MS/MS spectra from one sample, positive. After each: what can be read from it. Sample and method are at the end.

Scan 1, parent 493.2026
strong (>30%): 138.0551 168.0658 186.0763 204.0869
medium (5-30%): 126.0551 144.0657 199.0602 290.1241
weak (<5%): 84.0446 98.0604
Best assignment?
C20H33N2O12+; most likely C20H32N2O12 as [M+H]+. No structure assigned. Class: Organooxygen compounds. Eluted at 7.5 min.

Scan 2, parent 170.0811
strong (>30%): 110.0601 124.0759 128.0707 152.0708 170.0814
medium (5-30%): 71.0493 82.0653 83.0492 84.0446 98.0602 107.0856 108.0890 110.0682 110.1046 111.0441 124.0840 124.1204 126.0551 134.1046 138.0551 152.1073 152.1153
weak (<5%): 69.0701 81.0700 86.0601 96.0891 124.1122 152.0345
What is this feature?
Ion formula C8H12NO3+; adduct and structure open. Eluted at 7.4 min.

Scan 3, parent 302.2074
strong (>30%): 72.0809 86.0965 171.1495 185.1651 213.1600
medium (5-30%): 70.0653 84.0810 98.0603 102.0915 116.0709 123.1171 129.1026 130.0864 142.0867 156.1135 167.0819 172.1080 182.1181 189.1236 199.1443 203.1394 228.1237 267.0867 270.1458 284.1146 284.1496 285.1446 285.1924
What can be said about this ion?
C14H28N3O4+; most likely C14H27N3O4 as [M+H]+. No structure assigned. Eluted at 7.5 min.
Possible structures for C14H27N3O4 [M+H]+ (probability): Leu-Val-Ala, CC(C)CC(N)C(=O)NC(C(=O)NC(C)C(=O)O)C(C)C: 0.08; Ile-Val-Ala, CCC(C)C(N)C(=O)NC(C(=O)NC(C)C(=O)O)C(C)C: 0.03; Val-Leu-Ala, CC(C)CC(NC(=O)C(N)C(C)C)C(=O)NC(C)C(=O)O: 0.03; other: 0.86

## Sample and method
Listed for the study as a whole: Synechococcus, environmental samples
Instrument: Q Exactive HF
Preparation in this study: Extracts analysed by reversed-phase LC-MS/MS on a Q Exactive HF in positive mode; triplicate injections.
Method: positive mode LC-MS/MS, Q Exactive HF
Title: DOM Interlab-LCMS 2021 - Lab24
Repository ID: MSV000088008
